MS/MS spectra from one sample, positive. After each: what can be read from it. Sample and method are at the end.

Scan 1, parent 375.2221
69.070 ... 4 C5H9+
70.065 ... 7 C4H8N+
72.081 ... 8 C4H10N+
84.044 ... 10 C4H6NO+
84.081 ... 100 C5H10N+
86.096 ... 43 C5H12N+
88.039 ... 5 C3H6NO2+
129.102 ... 31 C6H13N2O+
130.050 ... 5
130.086 ... 13 C6H12NO2+
141.102 ... 6
147.076 ... 7
147.113 ... 15 C6H15N2O2+
156.102 ... 6
183.113 ... 4
201.123 ... 16 C9H17N2O3+
260.196 ... 10
375.225 ... 54 C16H31N4O6+ precursor
Annotation: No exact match. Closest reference: Lysylvaline, CC(C)C(NC(=O)C(N)CCCCN)C(=O)O ([M+H]+ 246.1812), shifted by +129.0426 (+C5H7NO3). 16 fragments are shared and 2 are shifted. Likely C16H30N4O6, observed as [M+H]+. Treat the relationship as a lead only. RT = 1.2 min

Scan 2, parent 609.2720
60.045 ... 71 C2H6NO+
69.070 ... 4 C5H9+
84.044 ... 17 C4H6NO+
86.096 ... 87 C5H12N+
87.055 ... 11 C3H7N2O+
102.055 ... 19 C4H8NO2+
105.066 ... 5 C3H9N2O2+
111.055 ... 5 C5H7N2O+
128.107 ... 15 C7H14NO+
129.066 ... 10 C5H9N2O2+
130.049 ... 14 C5H8NO3+
147.077 ... 12 C5H11N2O3+
148.060 ... 34 C5H10NO4+
157.061 ... 16 C6H9N2O3+
170.044 ... 5 C7H8NO4+
173.128 ... 100 C8H17N2O2+
175.071 ... 10 C6H11N2O4+
201.123 ... 39 C9H17N2O3+
217.081 ... 16 C8H13N2O5+
235.092 ... 30 C8H15N2O6+
244.092 ... 6 C9H14N3O5+
270.144 ... 9 C12H20N3O4+
288.155 ... 13 C12H22N3O5+
322.125 ... 13 C11H20N3O8+
357.176 ... 10
373.133 ... 9 C13H25O12+
391.145 ... 7
409.155 ... 30 C14H25N4O10+
426.197 ... 6
444.205 ... 11
462.215 ... 5
573.249 ... 7 C23H37N6O11+ (loss of 2 H2O)
609.272 ... 16 C23H41N6O13+ precursor
Annotation: Ion C23H41N6O13+, likely [M+H]+ of C23H40N6O13; structure open. Class: Polypeptides. RT = 1.8 min.
Possible structures for C23H40N6O13 [M+H]+ (probability): CCC(C)C(NC(=O)C(N)CO)C(=O)NC(CO)C(=O)NC(CO)C(=O)NC(CO)C(=O)NC(CCC(=O)O)C(=O)O (in silico) 19%; something else 81%

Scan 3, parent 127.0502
53.039 ... 1 C4H5+ (loss of CH2N2O2)
54.034 ... 3 C3H4N+ (loss of C2H3NO2)
56.050 ... 3 C3H6N+ (loss of C2HNO2)
57.034 ... 2 C3H5O+ (loss of C2H2N2O)
72.044 ... 2 C3H6NO+ (loss of C2HNO)
81.033 ... 3
81.070 ... 5
82.029 ... 4 C4H4NO+ (loss of CH3NO)
82.065 ... 2
84.044 ... 11 C4H6NO+ (loss of HNCO)
100.039 ... 15 C4H6NO2+ (loss of HCN)
109.028 ... 6
109.040 ... 9 C5H5N2O+ (loss of H2O)
110.024 ... 33 C5H4NO2+ (loss of NH3)
127.050 ... 100 C5H7N2O2+ precursor
Annotation: Composition C5H7N2O2+; not identified further. RT = 2.0 min

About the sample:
Source: Mus musculus
Acquired on: Q Exactive
Study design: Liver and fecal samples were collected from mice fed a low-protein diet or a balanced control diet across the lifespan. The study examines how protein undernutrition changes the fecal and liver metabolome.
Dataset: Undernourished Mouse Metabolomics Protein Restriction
Tags: mouse fecal metabolome, undernourished mice
Repository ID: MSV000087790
